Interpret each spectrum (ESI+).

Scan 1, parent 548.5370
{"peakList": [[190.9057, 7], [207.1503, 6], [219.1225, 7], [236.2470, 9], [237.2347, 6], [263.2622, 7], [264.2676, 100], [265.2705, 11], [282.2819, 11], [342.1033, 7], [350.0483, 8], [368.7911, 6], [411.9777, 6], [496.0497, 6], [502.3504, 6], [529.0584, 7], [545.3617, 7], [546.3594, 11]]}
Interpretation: Fragments are those of a ceramide. Mass fits Cer 18:1;O2/18:0, C36H71NO3, as [M+H-H2O]+. Retention 14.1 min.
Peak assignments: 282.2819 C18H36NO+; 264.2676 C18H34N+

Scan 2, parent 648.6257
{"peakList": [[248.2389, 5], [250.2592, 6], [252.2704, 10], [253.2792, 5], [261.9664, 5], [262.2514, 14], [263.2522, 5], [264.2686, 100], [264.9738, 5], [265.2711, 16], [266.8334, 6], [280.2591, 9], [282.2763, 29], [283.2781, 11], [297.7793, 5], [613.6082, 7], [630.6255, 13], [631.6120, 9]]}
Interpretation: Lipid: Cer 18:1;O2/24:1 (C42H81NO3, [M+H]+). Retention 14.9 min.
Peak assignments: 264.2686 C18H34N+; 262.2514 C18H32N+; 252.2704 C17H34N+; 248.2389 C17H30N+

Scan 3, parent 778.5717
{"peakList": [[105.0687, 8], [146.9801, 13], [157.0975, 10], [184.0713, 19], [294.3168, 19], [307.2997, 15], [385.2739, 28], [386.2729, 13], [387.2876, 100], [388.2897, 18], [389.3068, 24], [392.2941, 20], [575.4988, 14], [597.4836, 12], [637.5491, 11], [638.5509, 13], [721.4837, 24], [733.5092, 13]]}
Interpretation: Composition C45H81NO7P+; not identified further. Retention 13.7 min.
Peak assignments: 389.3068 C25H41O3+; 387.2876 C25H39O3+; 307.2997 C21H39O+; 294.3168 C20H40N+; 105.0687 C8H9+

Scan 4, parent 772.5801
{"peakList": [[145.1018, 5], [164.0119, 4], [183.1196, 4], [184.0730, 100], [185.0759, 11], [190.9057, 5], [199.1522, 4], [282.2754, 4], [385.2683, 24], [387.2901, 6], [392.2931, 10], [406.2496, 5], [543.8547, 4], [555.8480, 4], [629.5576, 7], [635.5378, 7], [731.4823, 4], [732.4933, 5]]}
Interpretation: Composition C43H83NO8P+; not identified further. Retention 13.6 min.
Peak assignments: 635.5378 C36H76O6P+; 406.2496 C23H37NO3P+; 387.2901 C25H39O3+; 184.0730 C5H15NO4P+; 145.1018 C11H13+

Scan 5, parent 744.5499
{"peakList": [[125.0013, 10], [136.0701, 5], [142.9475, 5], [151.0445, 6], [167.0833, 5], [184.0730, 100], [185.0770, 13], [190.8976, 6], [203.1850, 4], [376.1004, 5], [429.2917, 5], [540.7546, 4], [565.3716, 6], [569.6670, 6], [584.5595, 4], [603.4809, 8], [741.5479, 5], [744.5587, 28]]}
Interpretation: Composition C41H79NO8P+; not identified further. Retention 13.1 min.
Peak assignments: 744.5587 precursor; 584.5595 C36H74NO4+; 184.0730 C5H15NO4P+; 167.0833 C6H16O3P+; 125.0013 C2H6O4P+

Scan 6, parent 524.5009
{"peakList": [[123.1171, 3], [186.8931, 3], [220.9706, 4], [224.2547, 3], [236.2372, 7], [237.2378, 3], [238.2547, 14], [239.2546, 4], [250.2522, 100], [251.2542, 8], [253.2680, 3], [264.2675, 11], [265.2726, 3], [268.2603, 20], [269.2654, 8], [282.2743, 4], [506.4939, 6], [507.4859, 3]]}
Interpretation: Likely formula C33H65NO3 ([M+H]+, ion C33H66NO3+). Retention 13.5 min.
Peak assignments: 506.4939 C33H64NO2+ (H2O lost); 264.2675 C18H34N+; 250.2522 C17H32N+; 238.2547 C16H32N+; 236.2372 C16H30N+

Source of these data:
Species: Homo sapiens
MS platform: maXis
Sample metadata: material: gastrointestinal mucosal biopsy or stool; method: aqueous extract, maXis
Project: Human dataset
